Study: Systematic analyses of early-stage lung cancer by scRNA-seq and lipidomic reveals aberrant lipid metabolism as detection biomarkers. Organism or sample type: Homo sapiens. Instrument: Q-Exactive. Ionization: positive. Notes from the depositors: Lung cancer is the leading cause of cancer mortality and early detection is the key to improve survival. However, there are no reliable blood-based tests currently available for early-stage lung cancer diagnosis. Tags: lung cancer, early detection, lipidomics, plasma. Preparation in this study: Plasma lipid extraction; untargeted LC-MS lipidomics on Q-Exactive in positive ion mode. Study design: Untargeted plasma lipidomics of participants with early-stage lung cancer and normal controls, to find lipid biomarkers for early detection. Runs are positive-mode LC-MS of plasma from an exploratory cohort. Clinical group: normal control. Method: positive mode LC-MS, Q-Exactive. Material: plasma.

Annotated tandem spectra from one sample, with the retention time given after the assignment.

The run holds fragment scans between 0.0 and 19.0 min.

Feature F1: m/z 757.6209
• 60.0817;3
• 71.0739;1
• 86.0972;17 C5H12N+
• 104.1077;1
• 125.0003;10
• 184.0739;100
• 185.0774;2
• 757.6268;2 C43H86N2O6P+ (precursor)
Assignment: sphingomyelin; SM 38:2;O2; C43H85N2O6P; [M+H]+. Observed at 12.94 min.

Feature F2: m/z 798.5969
• 60.0817;3
• 71.0739;1
• 86.0973;19 C5H12N+
• 91.9329;1
• 104.1078;2
• 125.0004;10 C2H6O4P+
• 184.0740;100
• 185.0776;4
• 198.0897;3
• 798.6031;10 C45H85NO8P+ (precursor)
Assignment: Ion formula probably C45H85NO8P+. Observed at 12.30 min.

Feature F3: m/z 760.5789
• 60.0818;1
• 71.0739;1
• 73.0292;2
• 73.0477;1
• 86.0973;21 C5H12N+
• 91.0579;5
• 91.9314;11
• 125.0003;9 C2H6O4P+
• 167.0573;1
• 184.0740;100
• 185.0775;10
• 186.0784;2
• 299.0642;1
• 301.0607;2
• 329.2688;1
• 409.2271;2
• 620.0660;1
• 760.5867;8 C42H83NO8P+ (precursor)
Assignment: C42H83NO8P+; most likely C42H82NO8P as [M+H]+. No structure assigned. Class: Glycerophospholipids. Observed at 12.06 min.

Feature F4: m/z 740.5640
• 59.0614;17
• 60.0816;3
• 86.0973;19 C5H12N+
• 87.1006;1
• 91.9297;2
• 104.1076;3
• 125.0000;8 C2H6O4P+
• 184.0740;100
• 185.0777;3
• 723.5198;3
• 740.5618;8 C42H79NO7P+ (precursor)
Assignment: ether phosphatidylcholine; PC O-34:4; C42H78NO7P; [M+H]+. Observed at 11.87 min.

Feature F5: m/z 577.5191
• 55.0553;5 C4H7+
• 57.0707;20 C4H9+
• 67.0550;27 C5H7+
• 69.0707;24 C5H9+
• 70.8805;4
• 71.0863;18 C5H11+
• 81.0706;23 C6H9+
• 83.0862;18 C6H11+
• 85.1019;8 C6H13+
• 88.1125;7
• 91.9332;27
• 95.0866;35 C7H11+
• 97.1020;20 C7H13+
• 109.1018;21 C8H13+
• 121.1013;6 C9H13+
• 135.1169;6 C10H15+
• 239.2389;5 C16H31O+
• 309.3068;5
• 577.5225;100 C37H69O4+ (precursor)
Assignment: Ion formula probably C37H69O4+. Observed at 12.10 min.

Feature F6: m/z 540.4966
• 57.0708;2
• 60.0560;2
• 60.0818;9 C3H10N+
• 71.0864;2
• 73.0292;5 C3H5O2+
• 85.0293;100 C4H5O2+
• 86.0324;1
• 89.0603;7
• 91.9301;2
• 95.0861;1
• 109.1007;1
• 133.0862;2
• 144.1028;2
• 211.7560;1
• 264.2692;2
• 265.2724;4
• 327.2077;1
• 394.1581;1
• 404.7785;1
• 407.3156;1
• 481.4274;1
• 540.5004;53 C33H66NO4+ (precursor)
Assignment: Lipid: CAR 26:0 (C33H65NO4, [M+H]+). The spectrum gives chain length, not branching or attachment site. Observed at 12.18 min.

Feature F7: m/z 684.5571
• 55.0552;10 C4H7+
• 67.0552;26 C5H7+
• 69.0708;27 C5H9+
• 73.0477;19
• 79.0551;15 C6H7+
• 81.0707;25 C6H9+
• 83.0863;21 C6H11+
• 91.0541;7 C7H7+
• 91.0580;19
• 93.0707;17 C7H9+
• 95.0863;30 C7H11+
• 97.1019;13 C7H13+
• 105.0703;10 C8H9+
• 107.0862;11 C8H11+
• 109.1017;12 C8H13+
• 119.0860;9 C9H11+
• 121.1016;16 C9H13+
• 131.0861;10 C10H11+
• 133.1018;7 C10H13+
• 135.1173;10 C10H15+
• 145.1015;8 C11H13+
• 167.0560;10
• 225.0434;12
• 239.0954;11
• 293.2263;9 C22H29+
• 311.2379;11 C22H31O+
• 339.2901;100 C21H39O3+
• 340.2931;17
• 355.0708;8
• 359.0290;19
• 385.2737;12 C25H37O3+
• 429.0905;16
• 430.0923;7
• 647.5226;15
• 648.5255;12
• 649.5187;7 C43H69O4+ (loss of H2O + NH3)
Assignment: Head-group and chain ions give diacylglycerol: DG 18:1_22:6, C43H70O5, [M+NH4]+. Observed at 13.28 min.

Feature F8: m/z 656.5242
• 55.0550;12 C4H7+
• 57.0709;6 C4H9+
• 67.0551;51 C5H7+
• 69.0707;26 C5H9+
• 73.0291;10 C3H5O2+
• 79.0549;26 C6H7+
• 81.0707;68 C6H9+
• 83.0862;14 C6H11+
• 91.0551;27 C7H7+
• 91.9306;11
• 93.0707;29 C7H9+
• 95.0864;59 C7H11+
• 97.1018;10 C7H13+
• 105.0707;24 C8H9+
• 107.0862;22 C8H11+
• 109.1019;31 C8H13+
• 117.0703;14 C9H9+
• 119.0862;19 C9H11+
• 121.1015;19 C9H13+
• 123.1179;7 C9H15+
• 131.0863;20 C10H11+
• 133.1017;20 C10H13+
• 135.1173;10 C10H15+
• 145.1016;14 C11H13+
• 159.1173;12 C12H15+
• 161.1331;6 C12H17+
• 171.1170;9 C13H15+
• 173.1333;12 C13H17+
• 201.1647;15 C15H21+
• 267.2112;16 C20H27+
• 285.2231;21 C20H29O+
• 335.2591;16 C21H35O3+
• 337.2746;100 C21H37O3+
• 338.2774;15
• 359.2594;14 C23H35O3+
• 621.4857;22
Assignment: Lipid: DG 18:2_20:5 (C41H66O5, [M+NH4]+). Observed at 12.58 min.

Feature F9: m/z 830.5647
• 60.0817;4
• 67.0552;8 C5H7+
• 69.0706;6 C5H9+
• 71.0739;10
• 71.0864;5 C5H11+
• 79.0550;6 C6H7+
• 81.0708;9 C6H9+
• 83.0863;4
• 85.1018;1
• 86.0973;63 C5H12N+
• 87.1006;2
• 91.0550;7 C7H7+
• 91.9264;1
• 91.9328;6
• 93.0707;5 C7H9+
• 95.0863;8 C7H11+
• 104.1076;2
• 105.0707;3
• 107.0863;1
• 109.1021;5 C8H13+
• 119.0861;4
• 121.1018;3
• 125.0003;11
• 131.0863;3
• 146.9822;77 C2H5NaO4P+
• 184.0741;100
• 185.0778;11
• 186.0796;3
• 256.0970;3
• 339.2900;3
• 625.5253;4
• 647.5046;26
• 648.5072;7
• 771.4960;18 C43H73NaO8P+ (loss of C3H9N)
• 772.5020;5
• 830.5713;51 C46H82NNaO8P+ (precursor)
Assignment: Ion formula C46H82NNaO8P+; adduct and structure open. Class: Glycerophospholipids. Observed at 12.37 min.

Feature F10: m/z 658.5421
• 57.0343;5 C3H5O+
• 57.0709;20 C4H9+
• 59.0613;12
• 67.0552;14 C5H7+
• 69.0706;8 C5H9+
• 71.0865;20 C5H11+
• 79.0550;8 C6H7+
• 81.0708;20 C6H9+
• 83.0864;10 C6H11+
• 85.1020;12 C6H13+
• 88.1130;9 C5H14N+
• 91.0549;11 C7H7+
• 91.9331;7
• 93.0707;12 C7H9+
• 95.0862;23 C7H11+
• 97.1018;5 C7H13+
• 105.0703;9 C8H9+
• 107.0861;5 C8H11+
• 109.1018;11 C8H13+
• 117.0704;7 C9H9+
• 119.0861;7 C9H11+
• 121.1015;6 C9H13+
• 123.1170;5 C9H15+
• 129.0706;3
• 131.0862;10 C10H11+
• 133.1016;7 C10H13+
• 135.1174;5 C10H15+
• 159.1170;6 C12H15+
• 171.1175;6 C13H15+
• 173.1330;4 C13H17+
• 293.2277;8 C22H29+
• 311.2366;11 C22H31O+
• 313.2744;100 C19H37O3+
• 314.2775;10
• 385.2745;10 C25H37O3+
• 623.5071;11 C41H67O4+ (loss of H2O + NH3)
Assignment: Head-group and chain ions give diacylglycerol: DG 16:0_22:6, C41H68O5, [M+NH4]+. Observed at 13.24 min.

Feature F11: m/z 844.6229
• 60.0817;4 C3H10N+
• 61.0291;1
• 67.0550;2
• 71.0738;2
• 81.0705;1
• 82.0659;3
• 83.0863;1
• 85.0291;4
• 86.0972;26 C5H12N+
• 91.9271;2
• 91.9334;6
• 93.0708;1
• 95.0861;4
• 97.0290;1
• 109.1016;1
• 121.1015;1
• 125.0003;11 C2H6O4P+
• 184.0739;100
• 185.0779;6
• 198.0897;2
• 252.2690;7 C17H34N+
• 256.2657;1
• 264.2475;1
• 264.2691;67 C18H34N+
• 264.2978;2
• 265.2721;6
• 282.2798;5 C18H36NO+
• 502.4994;3
• 503.5017;1
• 520.5111;4
• 785.4610;1
• 844.6111;13
Assignment: ether phosphatidylcholine; PC O-42:8; C50H86NO7P; [M+H]+. Observed at 12.17 min.

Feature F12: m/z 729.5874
• 60.0817;3
• 71.0736;1
• 86.0973;17 C5H12N+
• 91.9298;2
• 104.1075;2
• 125.0003;11
• 146.9821;3
• 184.0739;100
• 185.0772;3
Assignment: C41H82N2O6P+; most likely C41H81N2O6P as [M+H]+. No structure assigned. Class: Sphingolipids. Observed at 12.26 min.

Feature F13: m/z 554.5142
• 56.0503;6 C3H6N+
• 57.0707;2
• 59.0612;3
• 60.0451;1
• 67.0550;5 C5H7+
• 69.0706;5 C5H9+
• 73.0290;5 C3H5O2+
• 79.0548;2
• 81.0706;4 C6H9+
• 82.0660;9 C5H8N+
• 83.0862;2
• 91.9282;4
• 91.9345;4
• 93.0705;2
• 95.0861;4 C7H11+
• 96.0813;5 C6H10N+
• 97.1018;5 C7H13+
• 107.0862;2
• 109.1013;2
• 133.0863;1
• 236.2368;4 C16H30N+
• 250.2533;7 C17H32N+
• 252.2686;18 C17H34N+
• 253.2707;1
• 254.2472;1
• 264.2475;2
• 264.2690;100 C18H34N+
• 265.2726;13
• 272.2591;2
• 282.2800;11 C18H36NO+
• 506.4932;8 C33H64NO2+ (loss of CH4O2)
• 507.4973;1
• 518.4937;26 C34H64NO2+ (loss of 2 H2O)
• 519.4987;7
• 536.5060;25 C34H66NO3+ (loss of H2O)
• 537.5040;8
Assignment: C34H68NO4+; most likely C34H67NO4 as [M+H]+. No structure assigned. Class: Sphingolipids. Observed at 12.76 min.

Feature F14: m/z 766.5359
• 55.0552;4 C4H7+
• 57.0708;4 C4H9+
• 60.0815;3
• 67.0552;13 C5H7+
• 69.0708;10 C5H9+
• 71.0865;4
• 79.0551;10 C6H7+
• 81.0707;12 C6H9+
• 83.0863;7 C6H11+
• 85.1017;1
• 86.0972;19 C5H12N+
• 91.0550;12 C7H7+
• 91.9313;2
• 93.0706;9 C7H9+
• 95.0863;14 C7H11+
• 97.1019;5 C7H13+
• 104.1074;1
• 105.0707;7 C8H9+
• 107.0861;4
• 109.1017;6 C8H13+
• 111.1174;1
• 117.0703;4 C9H9+
• 119.0860;8 C9H11+
• 121.1016;7 C9H13+
• 123.1172;3
• 125.0002;12 C2H6O4P+
• 131.0860;5 C10H11+
• 133.1012;3
• 135.1171;3
• 145.1016;3
• 184.0739;100
• 185.0768;2
• 203.1801;3
• 339.2896;12 C21H39O3+
• 625.5208;61
• 626.5240;18
Assignment: Ion formula C43H77NO8P+; adduct and structure open. Class: Glycerophospholipids. Observed at 12.51 min.

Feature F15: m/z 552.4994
• 59.0612;22
• 60.0454;100 C2H6NO+
• 83.0863;10 C6H11+
• 89.0605;5
• 97.1015;4 C7H13+
• 98.0981;4 C6H12N+
• 240.1498;5
• 263.2375;7 C18H31O+
• 280.2646;52 C18H34NO+
• 304.0107;5
• 314.2697;8 C18H36NO3+
• 336.1618;6
• 408.2120;5
• 534.4915;10 C34H64NO3+ (loss of H2O)
• 552.4985;9 C34H66NO4+ (precursor)
Assignment: Ion formula probably C34H66NO4+. Observed at 10.43 min.

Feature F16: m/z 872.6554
• 71.0738;2
• 86.0972;19 C5H12N+
• 91.9290;3
• 104.1076;2
• 125.0003;11 C2H6O4P+
• 184.0739;100
• 185.0774;5
• 186.0784;2
• 786.5997;4 C51H81NO3P+ (loss of CH10O4)
• 813.6169;2
Assignment: Level 3: PC O-44:8 | C52H90NO7P | [M+H]+. Observed at 13.02 min.

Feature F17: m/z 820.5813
• 60.0818;3
• 71.0738;2
• 86.0972;18 C5H12N+
• 98.9849;1
• 104.1077;1
• 125.0004;11 C2H6O4P+
• 184.0739;100
• 185.0775;4
• 820.5884;8 C47H83NO8P+ (precursor)
Assignment: C47H83NO8P+; most likely C47H82NO8P as [M+H]+. No structure assigned. Observed at 12.35 min.
